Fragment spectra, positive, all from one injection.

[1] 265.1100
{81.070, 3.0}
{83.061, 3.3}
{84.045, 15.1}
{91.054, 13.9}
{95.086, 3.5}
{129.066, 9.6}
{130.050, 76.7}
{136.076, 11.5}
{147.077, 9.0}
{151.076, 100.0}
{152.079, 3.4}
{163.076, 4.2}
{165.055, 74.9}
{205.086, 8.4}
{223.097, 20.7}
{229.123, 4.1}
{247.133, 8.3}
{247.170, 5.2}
Ion formula C11H21O5S+; adduct and structure open. Another ion of the same compound would help confirm this. Confidence 0.91. Retention time: 3.1 min.
Fragment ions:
m/z 165.055 C9H9O3+
m/z 163.076 C10H11O2+
m/z 151.076 C9H11O2+
m/z 91.054 C7H7+

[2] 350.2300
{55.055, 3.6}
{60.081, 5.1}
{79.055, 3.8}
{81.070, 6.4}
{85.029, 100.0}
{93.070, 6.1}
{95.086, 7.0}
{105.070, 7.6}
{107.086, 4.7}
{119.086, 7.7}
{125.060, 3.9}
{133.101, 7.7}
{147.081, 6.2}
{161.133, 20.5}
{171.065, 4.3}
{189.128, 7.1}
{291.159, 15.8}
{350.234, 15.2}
Ion formula C20H32NO4+; adduct and structure open. Confidence 1.00. Retention time: 4.0 min.
Fragment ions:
m/z 350.234 C20H32NO4+ (precursor)
m/z 291.159 C17H23O4+
m/z 189.128 C13H17O+
m/z 171.065 C8H11O4+
m/z 161.133 C12H17+
m/z 147.081 C10H11O+
m/z 133.101 C10H13+
m/z 119.086 C9H11+
m/z 107.086 C8H11+
m/z 105.070 C8H9+
m/z 95.086 C7H11+
m/z 93.070 C7H9+
m/z 85.029 C4H5O2+
m/z 81.070 C6H9+
m/z 60.081 C3H10N+

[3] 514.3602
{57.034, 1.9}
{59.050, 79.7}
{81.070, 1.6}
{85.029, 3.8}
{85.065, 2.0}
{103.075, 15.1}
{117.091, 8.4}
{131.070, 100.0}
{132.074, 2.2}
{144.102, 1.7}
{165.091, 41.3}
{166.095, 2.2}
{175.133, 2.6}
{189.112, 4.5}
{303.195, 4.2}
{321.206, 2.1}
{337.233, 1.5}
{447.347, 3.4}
C24H52NO10+; most likely C24H48O10 as [M+NH4]+. No structure assigned. Confidence 0.97. Retention time: 3.9 min.
Fragment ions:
m/z 189.112 C9H17O4+
m/z 165.091 C10H13O2+
m/z 131.070 C6H11O3+
m/z 117.091 C6H13O2+
m/z 103.075 C5H11O2+
m/z 59.050 C3H7O+
Candidates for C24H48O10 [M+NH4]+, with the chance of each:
CC(O)COC(C)COC(C)COC(C)COC(C)COC(C)COC(C)COC(C)C(=O)O (in silico) (12%)
CC(O)COC(C)COC(C)COC(C)C(=O)OC(C)COC(C)COC(C)COC(C)CO (7%)
CC(O)COC(C)COC(C)COC(C)COC(C)COC(C)COC(C)COCCC(=O)O (4%)
other (77%)

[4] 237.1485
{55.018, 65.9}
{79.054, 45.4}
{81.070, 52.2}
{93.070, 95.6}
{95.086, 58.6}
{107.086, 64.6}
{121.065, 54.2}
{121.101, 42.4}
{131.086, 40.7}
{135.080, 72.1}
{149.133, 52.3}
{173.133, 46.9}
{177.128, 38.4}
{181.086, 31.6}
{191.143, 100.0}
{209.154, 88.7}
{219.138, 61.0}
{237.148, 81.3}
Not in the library, but it fragments like Rupestonic acid (C=C(C(=O)O)C1CCC(C)C2CC(=O)C(C)=C2C1) offset by -12.0000 = -C. 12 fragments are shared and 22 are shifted. Formula C14H20O3, [M+H]+. Treat the relationship as a lead only. Retention time: 3.9 min.
Fragment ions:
m/z 237.148 C14H21O3+ (precursor)
m/z 219.138 C14H19O2+
m/z 191.143 C13H19O+
m/z 177.128 C12H17O+
m/z 173.133 C13H17+
m/z 149.133 C11H17+
m/z 135.080 C9H11O+
m/z 131.086 C10H11+
m/z 121.101 C9H13+
m/z 121.065 C8H9O+
m/z 107.086 C8H11+
m/z 95.086 C7H11+
m/z 93.070 C7H9+
m/z 81.070 C6H9+
m/z 79.054 C6H7+

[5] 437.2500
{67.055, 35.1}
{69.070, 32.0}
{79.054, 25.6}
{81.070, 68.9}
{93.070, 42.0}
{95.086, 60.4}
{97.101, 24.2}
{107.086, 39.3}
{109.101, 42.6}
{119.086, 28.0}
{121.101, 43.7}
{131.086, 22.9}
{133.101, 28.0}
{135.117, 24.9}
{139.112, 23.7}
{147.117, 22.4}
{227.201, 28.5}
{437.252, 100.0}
Ion formula C24H37O7+; adduct and structure open. Confidence 0.95. Retention time: 4.1 min.
Fragment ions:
m/z 437.252 C24H37O7+ (precursor)
m/z 227.201 C14H27O2+
m/z 147.117 C11H15+
m/z 139.112 C9H15O+
m/z 135.117 C10H15+
m/z 133.101 C10H13+
m/z 131.086 C10H11+
m/z 121.101 C9H13+
m/z 119.086 C9H11+
m/z 109.101 C8H13+
m/z 107.086 C8H11+
m/z 97.101 C7H13+
m/z 95.086 C7H11+
m/z 93.070 C7H9+
m/z 81.070 C6H9+
m/z 79.054 C6H7+
m/z 69.070 C5H9+
m/z 67.055 C5H7+

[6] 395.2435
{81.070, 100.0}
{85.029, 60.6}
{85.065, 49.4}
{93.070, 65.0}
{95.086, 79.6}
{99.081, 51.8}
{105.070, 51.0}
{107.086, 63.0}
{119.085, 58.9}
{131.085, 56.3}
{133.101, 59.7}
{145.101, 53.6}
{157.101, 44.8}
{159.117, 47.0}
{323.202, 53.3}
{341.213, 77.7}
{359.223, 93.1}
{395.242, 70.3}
Level 3: related to the [M+H-H2O]+ ion of a known compound, CC1CCC2(CO)C(C(=O)O)=CCCC2C1(C)CCC(CO)CCO, with +C2H2O2 (+58.0055 Da). (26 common, 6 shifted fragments) That gives C22H35O6+. The link is tentative. Retention time: 3.9 min.
Fragment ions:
m/z 395.242 C22H35O6+ (precursor)
m/z 359.223 C22H31O4+
m/z 341.213 C22H29O3+
m/z 323.202 C22H27O2+
m/z 159.117 C12H15+
m/z 157.101 C12H13+
m/z 145.101 C11H13+
m/z 133.101 C10H13+
m/z 131.085 C10H11+
m/z 119.085 C9H11+
m/z 107.086 C8H11+
m/z 105.070 C8H9+
m/z 95.086 C7H11+
m/z 93.070 C7H9+
m/z 85.065 C5H9O+
m/z 81.070 C6H9+

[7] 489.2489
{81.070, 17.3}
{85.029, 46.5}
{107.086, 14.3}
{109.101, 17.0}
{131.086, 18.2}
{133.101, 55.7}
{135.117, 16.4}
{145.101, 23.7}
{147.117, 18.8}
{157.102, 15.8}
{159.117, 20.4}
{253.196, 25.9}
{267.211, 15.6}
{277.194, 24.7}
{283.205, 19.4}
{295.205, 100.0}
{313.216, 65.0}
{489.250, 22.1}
Ion formula C27H37O8+; adduct and structure open. Class: Steroids and steroid derivatives. Confidence 0.99. Retention time: 3.0 min.
Fragment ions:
m/z 489.250 C27H37O8+ (precursor)
m/z 313.216 C21H29O2+
m/z 295.205 C21H27O+
m/z 283.205 C20H27O+
m/z 277.194 C21H25+
m/z 267.211 C20H27+
m/z 253.196 C19H25+
m/z 159.117 C12H15+
m/z 157.102 C12H13+
m/z 147.117 C11H15+
m/z 145.101 C11H13+
m/z 135.117 C10H15+
m/z 133.101 C10H13+
m/z 131.086 C10H11+
m/z 109.101 C8H13+
m/z 107.086 C8H11+
m/z 85.029 C4H5O2+
m/z 81.070 C6H9+
Candidates, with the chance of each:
CC12CC(=O)C3C(CCC4CC(O)CCC43C)C1CCC2C(=O)COC1OC(C(=O)O)C(O)C(O)C1O as [M+H-2H2O]+ (13%)
C#CC1(OC2OC(C(=O)O)C(O)C(O)C2O)CCC2C3CCC4=CC(=O)CCC4C3CCC21CC as [M+H]+ (3%)
CC12CC(=O)C3C(CCC4CC(OC5OC(C(=O)O)C(O)C(O)C5O)CCC43C)C1CCC2C(=O)CO as [M+H-2H2O]+ (3%)
other (81%)

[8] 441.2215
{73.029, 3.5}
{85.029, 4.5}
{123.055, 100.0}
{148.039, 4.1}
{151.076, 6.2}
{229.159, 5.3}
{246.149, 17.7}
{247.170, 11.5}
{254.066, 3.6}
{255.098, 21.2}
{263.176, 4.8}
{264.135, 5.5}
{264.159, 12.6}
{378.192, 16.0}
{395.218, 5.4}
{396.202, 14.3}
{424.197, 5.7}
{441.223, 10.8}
Ion formula C21H33N2O8+; adduct and structure open. Confidence 0.93. Retention time: 3.1 min.
Fragment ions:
m/z 441.223 C21H33N2O8+ (precursor)
m/z 424.197 C21H30NO8+
m/z 396.202 C20H30NO7+
m/z 395.218 C20H31N2O6+
m/z 378.192 C20H28NO6+
m/z 264.159 C15H22NO3+
m/z 263.176 C15H23N2O2+
m/z 255.098 C11H15N2O5+
m/z 247.170 C16H23O2+
m/z 246.149 C15H20NO2+
m/z 229.159 C16H21O+
m/z 151.076 C9H11O2+
m/z 148.039 C8H6NO2+
m/z 123.055 C6H7N2O+
m/z 85.029 C4H5O2+

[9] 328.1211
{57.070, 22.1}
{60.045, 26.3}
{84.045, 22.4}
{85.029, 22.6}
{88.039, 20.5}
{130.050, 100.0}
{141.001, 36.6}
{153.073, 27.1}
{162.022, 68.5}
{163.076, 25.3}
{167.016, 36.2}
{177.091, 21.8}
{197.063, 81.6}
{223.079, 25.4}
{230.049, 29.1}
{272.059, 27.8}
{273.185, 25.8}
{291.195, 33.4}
C15H22NO5S+; most likely C15H21NO5S as [M+H]+. No structure assigned. Class: Carboxylic acids and derivatives. Confidence 0.93. Retention time: 3.6 min.
Fragment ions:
m/z 272.059 C11H14NO5S+
m/z 230.049 C9H12NO4S+
m/z 223.079 C12H15O2S+
m/z 197.063 C10H13O2S+
m/z 177.091 C11H13O2+
m/z 167.016 C8H7O2S+
m/z 163.076 C10H11O2+
m/z 162.022 C5H8NO3S+
m/z 153.073 C9H13S+
m/z 141.001 C6H5O2S+
m/z 130.050 C5H8NO3+
m/z 88.039 C3H6NO2+
m/z 85.029 C4H5O2+
m/z 84.045 C4H6NO+
m/z 60.045 C2H6NO+
m/z 57.070 C4H9+
Candidates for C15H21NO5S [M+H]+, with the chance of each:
CC(=O)NC(CSc1cc(O)c(C(C)(C)C)cc1O)C(=O)O (in silico) (9%)
CC(=O)NC(CSc1c(O)ccc(O)c1C(C)(C)C)C(=O)O (in silico) (3%)
other (88%)

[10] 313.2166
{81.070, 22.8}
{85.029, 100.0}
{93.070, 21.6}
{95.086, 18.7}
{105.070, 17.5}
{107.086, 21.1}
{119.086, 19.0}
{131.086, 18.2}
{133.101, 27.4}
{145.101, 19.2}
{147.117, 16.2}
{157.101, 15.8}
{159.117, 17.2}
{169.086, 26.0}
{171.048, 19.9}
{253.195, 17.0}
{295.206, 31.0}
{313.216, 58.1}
Ion formula C21H29O2+; adduct and structure open. Possibly formed in the source. Confidence 1.00. Retention time: 3.0 min.
Fragment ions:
m/z 313.216 C21H29O2+ (precursor)
m/z 295.206 C21H27O+
m/z 253.195 C19H25+
m/z 159.117 C12H15+
m/z 157.101 C12H13+
m/z 147.117 C11H15+
m/z 145.101 C11H13+
m/z 133.101 C10H13+
m/z 131.086 C10H11+
m/z 119.086 C9H11+
m/z 107.086 C8H11+
m/z 105.070 C8H9+
m/z 95.086 C7H11+
m/z 93.070 C7H9+
m/z 85.029 C4H5O2+
m/z 81.070 C6H9+

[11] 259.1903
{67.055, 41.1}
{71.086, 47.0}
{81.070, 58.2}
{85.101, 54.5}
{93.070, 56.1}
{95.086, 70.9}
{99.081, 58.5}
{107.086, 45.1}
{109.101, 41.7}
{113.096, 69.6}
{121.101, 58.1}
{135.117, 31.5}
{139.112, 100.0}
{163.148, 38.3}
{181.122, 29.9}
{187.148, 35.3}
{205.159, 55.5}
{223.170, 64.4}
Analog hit: FA 18:1;O2 | [M+H]+ | delta -56.0626 | -C4H8. 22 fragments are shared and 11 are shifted. Formula C14H26O4, [M+H]+. The formula is firmer than the structure. Retention time: 3.2 min.
Fragment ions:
m/z 223.170 C14H23O2+
m/z 205.159 C14H21O+
m/z 187.148 C14H19+
m/z 163.148 C12H19+
m/z 135.117 C10H15+
m/z 121.101 C9H13+
m/z 113.096 C7H13O+
m/z 109.101 C8H13+
m/z 107.086 C8H11+
m/z 99.081 C6H11O+
m/z 95.086 C7H11+
m/z 93.070 C7H9+
m/z 85.101 C6H13+
m/z 81.070 C6H9+
m/z 71.086 C5H11+
m/z 67.055 C5H7+

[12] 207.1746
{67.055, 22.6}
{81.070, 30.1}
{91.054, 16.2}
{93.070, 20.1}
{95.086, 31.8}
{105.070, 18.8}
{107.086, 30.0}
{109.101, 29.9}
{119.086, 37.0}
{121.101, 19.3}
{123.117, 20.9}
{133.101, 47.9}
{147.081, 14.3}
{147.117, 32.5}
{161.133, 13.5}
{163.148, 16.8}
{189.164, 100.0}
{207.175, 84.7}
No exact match. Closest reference: b-Caryophyllene oxide, C=C1CCC2OC2(C)CCC2C1CC2(C)C ([M+H]+ 221.1900), shifted by -14.0157 (-CH2). (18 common, 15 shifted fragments) Likely C14H22O, observed as [M+H]+. Most simply one CH2 fewer (demethylated form or lower homolog), position undetermined. The link is tentative. Retention time: 3.8 min.
Fragment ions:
m/z 207.175 C14H23O+ (precursor)
m/z 189.164 C14H21+
m/z 163.148 C12H19+
m/z 161.133 C12H17+
m/z 147.117 C11H15+
m/z 133.101 C10H13+
m/z 123.117 C9H15+
m/z 121.101 C9H13+
m/z 119.086 C9H11+
m/z 109.101 C8H13+
m/z 107.086 C8H11+
m/z 105.070 C8H9+
m/z 95.086 C7H11+
m/z 93.070 C7H9+
m/z 91.054 C7H7+
m/z 81.070 C6H9+
m/z 67.055 C5H7+

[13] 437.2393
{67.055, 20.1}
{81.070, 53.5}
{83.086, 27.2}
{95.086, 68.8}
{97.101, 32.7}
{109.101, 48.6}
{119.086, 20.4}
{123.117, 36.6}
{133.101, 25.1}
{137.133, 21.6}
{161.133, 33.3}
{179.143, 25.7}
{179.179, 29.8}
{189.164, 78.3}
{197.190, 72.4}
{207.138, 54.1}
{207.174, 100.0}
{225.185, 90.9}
C20H37O10+; most likely C20H36O10 as [M+H]+. No structure assigned. Confidence 0.95. Retention time: 3.6 min.
Fragment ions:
m/z 225.185 C14H25O2+
m/z 207.174 C14H23O+
m/z 207.138 C13H19O2+
m/z 197.190 C13H25O+
m/z 189.164 C14H21+
m/z 179.179 C13H23+
m/z 179.143 C12H19O+
m/z 161.133 C12H17+
m/z 137.133 C10H17+
m/z 133.101 C10H13+
m/z 123.117 C9H15+
m/z 119.086 C9H11+
m/z 109.101 C8H13+
m/z 97.101 C7H13+
m/z 95.086 C7H11+
m/z 83.086 C6H11+
m/z 81.070 C6H9+
m/z 67.055 C5H7+

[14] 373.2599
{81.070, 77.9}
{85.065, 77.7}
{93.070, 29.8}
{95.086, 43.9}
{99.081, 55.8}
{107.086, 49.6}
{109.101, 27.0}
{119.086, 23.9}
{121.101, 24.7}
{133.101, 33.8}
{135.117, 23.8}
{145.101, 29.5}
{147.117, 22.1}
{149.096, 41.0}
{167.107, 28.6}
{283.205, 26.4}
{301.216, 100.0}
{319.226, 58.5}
Ion formula C20H37O6+; adduct and structure open. Confidence 0.93. Retention time: 4.1 min.
Fragment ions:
m/z 319.226 C20H31O3+
m/z 301.216 C20H29O2+
m/z 283.205 C20H27O+
m/z 167.107 C10H15O2+
m/z 149.096 C10H13O+
m/z 147.117 C11H15+
m/z 145.101 C11H13+
m/z 135.117 C10H15+
m/z 133.101 C10H13+
m/z 121.101 C9H13+
m/z 119.086 C9H11+
m/z 109.101 C8H13+
m/z 107.086 C8H11+
m/z 99.081 C6H11O+
m/z 95.086 C7H11+
m/z 93.070 C7H9+
m/z 85.065 C5H9O+
m/z 81.070 C6H9+

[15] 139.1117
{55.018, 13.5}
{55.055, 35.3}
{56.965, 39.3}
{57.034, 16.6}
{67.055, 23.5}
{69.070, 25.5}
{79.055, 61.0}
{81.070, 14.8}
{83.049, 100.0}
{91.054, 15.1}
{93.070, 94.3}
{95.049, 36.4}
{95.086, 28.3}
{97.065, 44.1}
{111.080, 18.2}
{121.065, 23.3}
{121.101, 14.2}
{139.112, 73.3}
Ion formula C9H15O+; adduct and structure open. Confidence 1.00. May be an in-source fragment of scan 11. Retention time: 3.2 min.
Fragment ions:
m/z 139.112 C9H15O+ (precursor)
m/z 121.101 C9H13+
m/z 111.080 C7H11O+
m/z 97.065 C6H9O+
m/z 95.086 C7H11+
m/z 95.049 C6H7O+
m/z 93.070 C7H9+
m/z 91.054 C7H7+
m/z 83.049 C5H7O+
m/z 81.070 C6H9+
m/z 79.055 C6H7+
m/z 69.070 C5H9+
m/z 67.055 C5H7+
m/z 57.034 C3H5O+
m/z 55.055 C4H7+
m/z 55.018 C3H3O+

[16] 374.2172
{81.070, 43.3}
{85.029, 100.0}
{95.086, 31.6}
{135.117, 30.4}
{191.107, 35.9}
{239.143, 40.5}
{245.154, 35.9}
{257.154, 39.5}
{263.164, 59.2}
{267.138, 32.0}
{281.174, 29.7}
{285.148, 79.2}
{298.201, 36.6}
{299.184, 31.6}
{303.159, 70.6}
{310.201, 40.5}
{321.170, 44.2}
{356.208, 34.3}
Ion formula C18H32NO7+; adduct and structure open. Confidence 0.92. Retention time: 3.2 min.
Fragment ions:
m/z 356.208 C18H30NO6+
m/z 321.170 C18H25O5+
m/z 310.201 C17H28NO4+
m/z 303.159 C18H23O4+
m/z 299.184 C16H27O5+
m/z 298.201 C16H28NO4+
m/z 285.148 C18H21O3+
m/z 281.174 C16H25O4+
m/z 263.164 C16H23O3+
m/z 257.154 C17H21O2+
m/z 245.154 C16H21O2+
m/z 239.143 C17H19O+
m/z 191.107 C12H15O2+
m/z 135.117 C10H15+
m/z 95.086 C7H11+
m/z 85.029 C4H5O2+
m/z 81.070 C6H9+

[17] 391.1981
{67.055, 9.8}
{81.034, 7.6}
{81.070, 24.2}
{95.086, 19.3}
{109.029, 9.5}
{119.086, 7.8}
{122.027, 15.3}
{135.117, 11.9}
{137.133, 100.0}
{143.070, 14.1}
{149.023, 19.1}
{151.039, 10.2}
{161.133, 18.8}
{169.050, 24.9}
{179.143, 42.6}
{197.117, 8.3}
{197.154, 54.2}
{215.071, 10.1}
C18H31O9+; most likely C18H30O9 as [M+H]+. No structure assigned. Confidence 0.94. Retention time: 3.1 min.
Fragment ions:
m/z 215.071 C13H11O3+
m/z 197.154 C12H21O2+
m/z 197.117 C11H17O3+
m/z 179.143 C12H19O+
m/z 169.050 C8H9O4+
m/z 161.133 C12H17+
m/z 151.039 C8H7O3+
m/z 149.023 C8H5O3+
m/z 143.070 C7H11O3+
m/z 137.133 C10H17+
m/z 135.117 C10H15+
m/z 119.086 C9H11+
m/z 109.029 C6H5O2+
m/z 95.086 C7H11+
m/z 81.070 C6H9+
m/z 81.034 C5H5O+
m/z 67.055 C5H7+

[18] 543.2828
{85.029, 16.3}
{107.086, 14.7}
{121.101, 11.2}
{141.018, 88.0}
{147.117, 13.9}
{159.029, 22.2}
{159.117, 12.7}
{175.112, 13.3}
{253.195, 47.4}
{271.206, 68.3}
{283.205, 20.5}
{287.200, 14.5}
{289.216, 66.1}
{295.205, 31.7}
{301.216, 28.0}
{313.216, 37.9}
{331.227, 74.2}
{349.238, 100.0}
C27H43O11+; most likely C27H42O11 as [M+H]+. No structure assigned. Confidence 0.91. Retention time: 3.1 min.
Fragment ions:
m/z 349.238 C21H33O4+
m/z 331.227 C21H31O3+
m/z 313.216 C21H29O2+
m/z 301.216 C20H29O2+
m/z 295.205 C21H27O+
m/z 289.216 C19H29O2+
m/z 287.200 C19H27O2+
m/z 283.205 C20H27O+
m/z 271.206 C19H27O+
m/z 253.195 C19H25+
m/z 175.112 C12H15O+
m/z 159.117 C12H15+
m/z 159.029 C6H7O5+
m/z 147.117 C11H15+
m/z 141.018 C6H5O4+
m/z 121.101 C9H13+
m/z 107.086 C8H11+
m/z 85.029 C4H5O2+
Candidates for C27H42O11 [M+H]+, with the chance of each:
CC12CCC(OC3OC(C(=O)O)C(O)C(O)C3O)CC1CCC1C2C(=O)CC2(C)C1CCC2(O)C(O)CO (16%)
Cortolone-3-glucuronide, CC12CC(OC3OC(C(=O)O)C(O)C(O)C3O)CCC1CCC1C2C(=O)CC2(C)C1CCC2(O)C(O)CO (7%)
CC12CCC(O)CC1CCC1C2C(O)CC2(C)C1CCC2(O)C(=O)COC1OC(C(=O)O)C(O)C(O)C1O (4%)
other (73%)

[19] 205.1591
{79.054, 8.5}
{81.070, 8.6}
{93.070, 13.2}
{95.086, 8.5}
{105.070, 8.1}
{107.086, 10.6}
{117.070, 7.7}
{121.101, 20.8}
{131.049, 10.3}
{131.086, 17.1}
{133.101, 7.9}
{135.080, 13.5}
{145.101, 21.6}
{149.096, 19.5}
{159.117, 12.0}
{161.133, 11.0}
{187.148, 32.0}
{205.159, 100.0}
Ion formula C14H21O+; adduct and structure open. Confidence 1.00. Retention time: 3.2 min.
Fragment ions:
m/z 205.159 C14H21O+ (precursor)
m/z 187.148 C14H19+
m/z 161.133 C12H17+
m/z 159.117 C12H15+
m/z 149.096 C10H13O+
m/z 145.101 C11H13+
m/z 135.080 C9H11O+
m/z 133.101 C10H13+
m/z 131.086 C10H11+
m/z 121.101 C9H13+
m/z 117.070 C9H9+
m/z 107.086 C8H11+
m/z 105.070 C8H9+
m/z 95.086 C7H11+
m/z 93.070 C7H9+
m/z 81.070 C6H9+
m/z 79.054 C6H7+

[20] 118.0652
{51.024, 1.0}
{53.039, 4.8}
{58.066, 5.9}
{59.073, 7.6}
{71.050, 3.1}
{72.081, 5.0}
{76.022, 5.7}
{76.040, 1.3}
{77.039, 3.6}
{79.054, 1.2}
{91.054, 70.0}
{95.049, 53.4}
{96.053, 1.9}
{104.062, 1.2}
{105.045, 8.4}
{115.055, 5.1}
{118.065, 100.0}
Ion formula C8H8N+; adduct and structure open. Confidence 0.98. Retention time: 3.4 min.
Fragment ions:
m/z 118.065 C8H8N+ (precursor)
m/z 91.054 C7H7+
m/z 77.039 C6H5+
m/z 53.039 C4H5+

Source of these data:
Organism or sample type: Homo sapiens
Acquired on: Q Exactive
Preparation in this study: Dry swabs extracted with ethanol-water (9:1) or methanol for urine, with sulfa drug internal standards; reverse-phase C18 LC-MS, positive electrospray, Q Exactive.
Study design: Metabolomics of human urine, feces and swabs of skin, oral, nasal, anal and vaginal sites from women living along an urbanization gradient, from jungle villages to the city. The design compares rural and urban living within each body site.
Sample: clinical group: healthy; extract: methanol; method: C18 positive ESI, Q Exactive; material: urine
Dataset: Amerindians UrbanizationGradient
Accession: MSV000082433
